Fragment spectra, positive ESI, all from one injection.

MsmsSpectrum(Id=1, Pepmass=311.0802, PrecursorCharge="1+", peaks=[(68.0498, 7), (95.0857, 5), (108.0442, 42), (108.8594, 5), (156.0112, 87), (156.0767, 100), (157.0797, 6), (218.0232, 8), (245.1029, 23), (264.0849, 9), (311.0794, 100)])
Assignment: Putatively Sulfadimethoxine (C12H14N4O4S, [M+H]+): COc1cc(NS(=O)(=O)c2ccc(N)cc2)nc(OC)n1. Compound class: Benzenoids > Benzene and substituted derivatives. Eluted at 228 s.
Peaks:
  m/z 108.0442 C6H6NO+
  m/z 156.0112 C6H6NO2S+
  m/z 156.0767 C6H10N3O2+
  m/z 218.0232 C6H8N3O4S+
  m/z 245.1029 C12H13N4O2+
  m/z 311.0794 C12H15N4O4S+ (precursor)

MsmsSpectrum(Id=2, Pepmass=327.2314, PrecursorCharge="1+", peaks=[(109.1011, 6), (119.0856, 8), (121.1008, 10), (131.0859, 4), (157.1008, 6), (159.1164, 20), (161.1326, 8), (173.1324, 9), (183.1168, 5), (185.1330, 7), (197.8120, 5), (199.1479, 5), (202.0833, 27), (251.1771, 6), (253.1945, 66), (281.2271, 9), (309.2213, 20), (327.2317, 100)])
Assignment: The ion is C22H31O2+. Eluted at 237 s.
Peaks:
  m/z 109.1011 C8H13+
  m/z 119.0856 C9H11+
  m/z 121.1008 C9H13+
  m/z 131.0859 C10H11+
  m/z 157.1008 C12H13+
  m/z 159.1164 C12H15+
  m/z 161.1326 C12H17+
  m/z 173.1324 C13H17+
  m/z 183.1168 C14H15+
  m/z 185.1330 C14H17+
  m/z 199.1479 C15H19+
  m/z 253.1945 C19H25+
  m/z 281.2271 C21H29+
  m/z 309.2213 C22H29O+
  m/z 327.2317 C22H31O2+ (precursor)

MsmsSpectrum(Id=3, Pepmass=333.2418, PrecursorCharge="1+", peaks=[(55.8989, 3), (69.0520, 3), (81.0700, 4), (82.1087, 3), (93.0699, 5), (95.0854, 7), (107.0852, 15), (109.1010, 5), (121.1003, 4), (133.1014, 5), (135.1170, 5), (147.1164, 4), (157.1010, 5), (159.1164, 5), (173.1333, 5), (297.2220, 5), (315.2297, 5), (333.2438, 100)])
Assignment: The ion is C21H33O3+. Class: Steroids and steroid derivatives. Eluted at 252 s.
Peaks:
  m/z 81.0700 C6H9+
  m/z 93.0699 C7H9+
  m/z 95.0854 C7H11+
  m/z 107.0852 C8H11+
  m/z 109.1010 C8H13+
  m/z 121.1003 C9H13+
  m/z 133.1014 C10H13+
  m/z 135.1170 C10H15+
  m/z 147.1164 C11H15+
  m/z 157.1010 C12H13+
  m/z 159.1164 C12H15+
  m/z 173.1333 C13H17+
  m/z 297.2220 C21H29O+
  m/z 333.2438 C21H33O3+ (precursor)

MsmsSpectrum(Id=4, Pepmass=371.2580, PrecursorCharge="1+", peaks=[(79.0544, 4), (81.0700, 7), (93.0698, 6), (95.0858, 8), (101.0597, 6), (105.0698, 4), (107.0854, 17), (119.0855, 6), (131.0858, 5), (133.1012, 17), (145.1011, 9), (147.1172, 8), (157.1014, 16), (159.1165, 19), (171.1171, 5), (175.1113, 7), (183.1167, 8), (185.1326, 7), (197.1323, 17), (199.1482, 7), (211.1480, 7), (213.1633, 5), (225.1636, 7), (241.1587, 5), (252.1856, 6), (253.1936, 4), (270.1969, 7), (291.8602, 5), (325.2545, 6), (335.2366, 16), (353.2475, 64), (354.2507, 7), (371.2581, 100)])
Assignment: The ion is C24H35O3+. Class: Steroids and steroid derivatives. Eluted at 253 s.
Peaks:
  m/z 79.0544 C6H7+
  m/z 81.0700 C6H9+
  m/z 93.0698 C7H9+
  m/z 95.0858 C7H11+
  m/z 101.0597 C5H9O2+
  m/z 105.0698 C8H9+
  m/z 107.0854 C8H11+
  m/z 119.0855 C9H11+
  m/z 131.0858 C10H11+
  m/z 133.1012 C10H13+
  m/z 145.1011 C11H13+
  m/z 147.1172 C11H15+
  m/z 157.1014 C12H13+
  m/z 159.1165 C12H15+
  m/z 171.1171 C13H15+
  m/z 175.1113 C12H15O+
  m/z 183.1167 C14H15+
  m/z 185.1326 C14H17+
  m/z 197.1323 C15H17+
  m/z 199.1482 C15H19+
  m/z 211.1480 C16H19+
  m/z 213.1633 C16H21+
  m/z 225.1636 C17H21+
  m/z 241.1587 C17H21O+
  m/z 270.1969 C19H26O+•
  m/z 335.2366 C24H31O+
  m/z 353.2475 C24H33O2+
  m/z 371.2581 C24H35O3+ (precursor)

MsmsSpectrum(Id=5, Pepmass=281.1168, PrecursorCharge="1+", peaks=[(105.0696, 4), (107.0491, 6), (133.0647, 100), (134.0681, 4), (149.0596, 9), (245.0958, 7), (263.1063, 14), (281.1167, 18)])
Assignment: The ion is C18H17O3+. Class: Furanoid lignans. Eluted at 253 s.
Candidates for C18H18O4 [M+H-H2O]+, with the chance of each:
  Enterolactone, O=C1OCC(Cc2cccc(O)c2)C1Cc1cccc(O)c1: 30%
  not listed: 70%
Peaks:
  m/z 107.0491 C7H7O+
  m/z 133.0647 C9H9O+
  m/z 149.0596 C9H9O2+
  m/z 245.0958 C18H13O+
  m/z 263.1063 C18H15O2+
  m/z 281.1167 C18H17O3+ (precursor)

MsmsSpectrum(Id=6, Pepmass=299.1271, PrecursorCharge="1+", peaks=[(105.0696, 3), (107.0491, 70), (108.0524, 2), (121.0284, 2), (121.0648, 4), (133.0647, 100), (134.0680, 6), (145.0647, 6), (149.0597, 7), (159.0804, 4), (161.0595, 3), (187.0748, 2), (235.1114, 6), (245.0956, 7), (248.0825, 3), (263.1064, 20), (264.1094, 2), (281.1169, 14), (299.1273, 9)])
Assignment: Putatively Enterolactone (C18H18O4, [M+H]+): Oc1cccc(CC2C(=O)OCC2Cc2cccc(O)c2)c1. Compound class: Lignans, neolignans and related compounds > Furanoid lignans. Eluted at 253 s.
Peaks:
  m/z 105.0696 C8H9+
  m/z 107.0491 C7H7O+
  m/z 121.0284 C7H5O2+
  m/z 121.0648 C8H9O+
  m/z 133.0647 C9H9O+
  m/z 145.0647 C10H9O+
  m/z 149.0597 C9H9O2+
  m/z 159.0804 C11H11O+
  m/z 161.0595 C10H9O2+
  m/z 187.0748 C12H11O2+
  m/z 235.1114 C17H15O+
  m/z 245.0956 C18H13O+
  m/z 263.1064 C18H15O2+
  m/z 281.1169 C18H17O3+
  m/z 299.1273 C18H19O4+ (precursor)

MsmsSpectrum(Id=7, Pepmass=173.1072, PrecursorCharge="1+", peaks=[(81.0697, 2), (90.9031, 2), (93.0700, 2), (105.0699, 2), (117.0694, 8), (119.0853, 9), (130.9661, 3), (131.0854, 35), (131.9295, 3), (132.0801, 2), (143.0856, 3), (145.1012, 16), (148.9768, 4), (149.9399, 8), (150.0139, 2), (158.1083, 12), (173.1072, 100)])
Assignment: The ion is C11H13N2+. Eluted at 280 s.
Peaks:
  m/z 81.0697 C6H9+
  m/z 93.0700 C7H9+
  m/z 105.0699 C8H9+
  m/z 117.0694 C9H9+
  m/z 119.0853 C9H11+
  m/z 131.0854 C10H11+
  m/z 132.0801 C9H10N+
  m/z 173.1072 C11H13N2+ (precursor)

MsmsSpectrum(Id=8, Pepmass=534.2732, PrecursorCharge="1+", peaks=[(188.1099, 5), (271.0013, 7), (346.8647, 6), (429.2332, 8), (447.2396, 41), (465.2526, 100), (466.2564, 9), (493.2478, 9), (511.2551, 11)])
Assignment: No annotation. Eluted at 281 s.

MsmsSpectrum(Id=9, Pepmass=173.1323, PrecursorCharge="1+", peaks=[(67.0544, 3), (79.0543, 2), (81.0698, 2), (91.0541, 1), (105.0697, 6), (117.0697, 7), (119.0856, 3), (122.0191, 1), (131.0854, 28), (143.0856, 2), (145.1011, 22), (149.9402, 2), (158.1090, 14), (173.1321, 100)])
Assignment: The ion is C13H17+. Eluted at 282 s.
Peaks:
  m/z 67.0544 C5H7+
  m/z 79.0543 C6H7+
  m/z 81.0698 C6H9+
  m/z 91.0541 C7H7+
  m/z 105.0697 C8H9+
  m/z 117.0697 C9H9+
  m/z 119.0856 C9H11+
  m/z 131.0854 C10H11+
  m/z 143.0856 C11H11+
  m/z 145.1011 C11H13+
  m/z 158.1090 C12H14+•
  m/z 173.1321 C13H17+ (precursor)

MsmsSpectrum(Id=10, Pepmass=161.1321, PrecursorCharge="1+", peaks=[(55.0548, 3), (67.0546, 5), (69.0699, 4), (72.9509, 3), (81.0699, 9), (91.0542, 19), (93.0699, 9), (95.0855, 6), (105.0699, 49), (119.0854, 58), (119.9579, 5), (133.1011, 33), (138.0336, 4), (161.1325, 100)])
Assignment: The ion is C12H17+. Eluted at 299 s.
Peaks:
  m/z 55.0548 C4H7+
  m/z 67.0546 C5H7+
  m/z 69.0699 C5H9+
  m/z 81.0699 C6H9+
  m/z 91.0542 C7H7+
  m/z 93.0699 C7H9+
  m/z 95.0855 C7H11+
  m/z 105.0699 C8H9+
  m/z 119.0854 C9H11+
  m/z 133.1011 C10H13+
  m/z 161.1325 C12H17+ (precursor)

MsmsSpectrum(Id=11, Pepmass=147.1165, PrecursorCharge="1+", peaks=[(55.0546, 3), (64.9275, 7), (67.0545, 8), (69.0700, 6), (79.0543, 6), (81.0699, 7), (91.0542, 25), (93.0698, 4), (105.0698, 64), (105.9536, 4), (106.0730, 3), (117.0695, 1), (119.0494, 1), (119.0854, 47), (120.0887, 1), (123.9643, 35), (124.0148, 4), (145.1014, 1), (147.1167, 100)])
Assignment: The ion is C11H15+. Eluted at 305 s.
Peaks:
  m/z 55.0546 C4H7+
  m/z 67.0545 C5H7+
  m/z 69.0700 C5H9+
  m/z 79.0543 C6H7+
  m/z 81.0699 C6H9+
  m/z 91.0542 C7H7+
  m/z 93.0698 C7H9+
  m/z 105.0698 C8H9+
  m/z 119.0854 C9H11+
  m/z 147.1167 C11H15+ (precursor)

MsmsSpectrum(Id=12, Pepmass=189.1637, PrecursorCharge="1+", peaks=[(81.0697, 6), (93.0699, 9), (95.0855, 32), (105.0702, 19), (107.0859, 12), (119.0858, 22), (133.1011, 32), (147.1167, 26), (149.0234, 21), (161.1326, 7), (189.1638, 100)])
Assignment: The ion is C14H21+. Eluted at 314 s.
Peaks:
  m/z 81.0697 C6H9+
  m/z 93.0699 C7H9+
  m/z 95.0855 C7H11+
  m/z 105.0702 C8H9+
  m/z 107.0859 C8H11+
  m/z 119.0858 C9H11+
  m/z 133.1011 C10H13+
  m/z 147.1167 C11H15+
  m/z 161.1326 C12H17+
  m/z 189.1638 C14H21+ (precursor)

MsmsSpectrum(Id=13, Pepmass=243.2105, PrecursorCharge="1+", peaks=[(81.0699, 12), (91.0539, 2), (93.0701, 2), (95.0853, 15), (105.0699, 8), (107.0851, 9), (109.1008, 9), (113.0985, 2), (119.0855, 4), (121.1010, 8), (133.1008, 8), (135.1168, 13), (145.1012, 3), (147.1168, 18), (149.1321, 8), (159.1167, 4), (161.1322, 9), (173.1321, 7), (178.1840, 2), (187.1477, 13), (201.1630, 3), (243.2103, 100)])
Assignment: The ion is C18H27+. Eluted at 320 s.
Peaks:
  m/z 81.0699 C6H9+
  m/z 91.0539 C7H7+
  m/z 93.0701 C7H9+
  m/z 95.0853 C7H11+
  m/z 105.0699 C8H9+
  m/z 107.0851 C8H11+
  m/z 109.1008 C8H13+
  m/z 119.0855 C9H11+
  m/z 121.1010 C9H13+
  m/z 133.1008 C10H13+
  m/z 135.1168 C10H15+
  m/z 145.1012 C11H13+
  m/z 147.1168 C11H15+
  m/z 149.1321 C11H17+
  m/z 159.1167 C12H15+
  m/z 161.1322 C12H17+
  m/z 173.1321 C13H17+
  m/z 187.1477 C14H19+
  m/z 201.1630 C15H21+
  m/z 243.2103 C18H27+ (precursor)

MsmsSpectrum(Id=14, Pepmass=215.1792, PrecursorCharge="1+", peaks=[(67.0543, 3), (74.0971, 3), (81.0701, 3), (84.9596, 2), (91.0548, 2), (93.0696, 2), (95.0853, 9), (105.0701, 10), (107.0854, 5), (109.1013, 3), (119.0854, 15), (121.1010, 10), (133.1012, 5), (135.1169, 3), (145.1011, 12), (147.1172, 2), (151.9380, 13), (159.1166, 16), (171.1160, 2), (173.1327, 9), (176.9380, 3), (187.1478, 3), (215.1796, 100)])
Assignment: The ion is C16H23+. Eluted at 320 s.
Peaks:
  m/z 67.0543 C5H7+
  m/z 81.0701 C6H9+
  m/z 91.0548 C7H7+
  m/z 93.0696 C7H9+
  m/z 95.0853 C7H11+
  m/z 105.0701 C8H9+
  m/z 107.0854 C8H11+
  m/z 109.1013 C8H13+
  m/z 119.0854 C9H11+
  m/z 121.1010 C9H13+
  m/z 133.1012 C10H13+
  m/z 135.1169 C10H15+
  m/z 145.1011 C11H13+
  m/z 147.1172 C11H15+
  m/z 159.1166 C12H15+
  m/z 171.1160 C13H15+
  m/z 173.1327 C13H17+
  m/z 187.1478 C14H19+
  m/z 215.1796 C16H23+ (precursor)

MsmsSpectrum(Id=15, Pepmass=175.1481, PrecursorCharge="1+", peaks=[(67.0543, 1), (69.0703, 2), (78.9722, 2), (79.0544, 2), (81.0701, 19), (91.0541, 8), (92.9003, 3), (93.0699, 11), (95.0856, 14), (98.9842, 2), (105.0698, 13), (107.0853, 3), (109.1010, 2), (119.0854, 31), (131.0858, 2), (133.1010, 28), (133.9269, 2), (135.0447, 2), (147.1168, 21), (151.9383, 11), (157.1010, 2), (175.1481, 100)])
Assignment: The ion is C13H19+. Eluted at 321 s.
Peaks:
  m/z 67.0543 C5H7+
  m/z 69.0703 C5H9+
  m/z 79.0544 C6H7+
  m/z 81.0701 C6H9+
  m/z 91.0541 C7H7+
  m/z 93.0699 C7H9+
  m/z 95.0856 C7H11+
  m/z 105.0698 C8H9+
  m/z 107.0853 C8H11+
  m/z 109.1010 C8H13+
  m/z 119.0854 C9H11+
  m/z 131.0858 C10H11+
  m/z 133.1010 C10H13+
  m/z 147.1168 C11H15+
  m/z 175.1481 C13H19+ (precursor)

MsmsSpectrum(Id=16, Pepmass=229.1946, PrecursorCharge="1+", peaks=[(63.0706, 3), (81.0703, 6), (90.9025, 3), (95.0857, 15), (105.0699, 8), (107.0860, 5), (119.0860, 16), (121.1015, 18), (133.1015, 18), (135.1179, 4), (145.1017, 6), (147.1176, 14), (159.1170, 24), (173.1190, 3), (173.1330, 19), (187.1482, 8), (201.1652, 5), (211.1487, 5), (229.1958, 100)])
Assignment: The ion is C17H25+. Eluted at 321 s.
Peaks:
  m/z 81.0703 C6H9+
  m/z 95.0857 C7H11+
  m/z 105.0699 C8H9+
  m/z 107.0860 C8H11+
  m/z 119.0860 C9H11+
  m/z 121.1015 C9H13+
  m/z 133.1015 C10H13+
  m/z 145.1017 C11H13+
  m/z 147.1176 C11H15+
  m/z 159.1170 C12H15+
  m/z 173.1330 C13H17+
  m/z 187.1482 C14H19+
  m/z 229.1958 C17H25+ (precursor)

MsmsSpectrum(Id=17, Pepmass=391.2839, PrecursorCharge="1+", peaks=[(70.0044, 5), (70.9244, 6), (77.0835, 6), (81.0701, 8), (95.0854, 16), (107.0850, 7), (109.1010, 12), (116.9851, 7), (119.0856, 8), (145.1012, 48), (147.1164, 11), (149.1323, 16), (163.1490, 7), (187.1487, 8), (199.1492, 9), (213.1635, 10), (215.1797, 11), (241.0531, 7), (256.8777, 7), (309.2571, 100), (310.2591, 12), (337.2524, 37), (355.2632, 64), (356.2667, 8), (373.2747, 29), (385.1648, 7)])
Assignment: [M+H]+ of C24H38O4. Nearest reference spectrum 12-Ketolithocholic acid, C1C(=O)C2(C)C(C(C)CCC(=O)O)CCC2C2CCC3CC(O)CCC3(C)C12; the fit is partial, so an isomer is as likely. Class: Lipids and lipid-like molecules > Steroids and steroid derivatives. Eluted at 324 s.
Peaks:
  m/z 81.0701 C6H9+
  m/z 95.0854 C7H11+
  m/z 107.0850 C8H11+
  m/z 109.1010 C8H13+
  m/z 119.0856 C9H11+
  m/z 145.1012 C11H13+
  m/z 147.1164 C11H15+
  m/z 149.1323 C11H17+
  m/z 187.1487 C14H19+
  m/z 213.1635 C16H21+
  m/z 215.1797 C16H23+
  m/z 309.2571 C23H33+
  m/z 337.2524 C24H33O+
  m/z 355.2632 C24H35O2+
  m/z 373.2747 C24H37O3+

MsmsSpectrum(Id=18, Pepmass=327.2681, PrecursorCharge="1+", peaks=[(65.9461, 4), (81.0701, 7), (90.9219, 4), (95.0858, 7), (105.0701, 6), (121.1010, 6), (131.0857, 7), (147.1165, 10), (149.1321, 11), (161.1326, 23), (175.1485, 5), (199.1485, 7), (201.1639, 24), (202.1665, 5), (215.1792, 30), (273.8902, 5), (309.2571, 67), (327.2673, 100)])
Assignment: The ion is C23H35O+. Class: Steroids and steroid derivatives. Eluted at 326 s.
Candidates, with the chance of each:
  C=C1C=CCC23CCC4C(CCC5CC(O)CCC54C)C2CCC13 as [M+H]+: 17%
  C#CC(C)C1CCC2C3CC=C4CC(O)CCC4(C)C3CCC12C as [M+H]+: 9%
  CC1CC(O)CC2CCC3=C4CCC5CCCCC5C4=CCC3C12 as [M+H]+: 5%
  C=C=CC(O)C1CCC2C3CCC4CC(O)CCC4(C)C3CCC12C as [M+H-H2O]+: 4%
  not listed: 65%
Peaks:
  m/z 81.0701 C6H9+
  m/z 95.0858 C7H11+
  m/z 105.0701 C8H9+
  m/z 121.1010 C9H13+
  m/z 131.0857 C10H11+
  m/z 147.1165 C11H15+
  m/z 149.1321 C11H17+
  m/z 161.1326 C12H17+
  m/z 175.1485 C13H19+
  m/z 199.1485 C15H19+
  m/z 201.1639 C15H21+
  m/z 215.1792 C16H23+
  m/z 309.2571 C23H33+
  m/z 327.2673 C23H35O+ (precursor)

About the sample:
Organism: Rattus
Acquired on: Q Exactive
Preparation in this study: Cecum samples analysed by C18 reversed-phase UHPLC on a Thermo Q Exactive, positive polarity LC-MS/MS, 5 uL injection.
Material: cecum
Method: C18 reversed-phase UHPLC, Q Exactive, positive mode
Data set: SEED - Rat Cecum
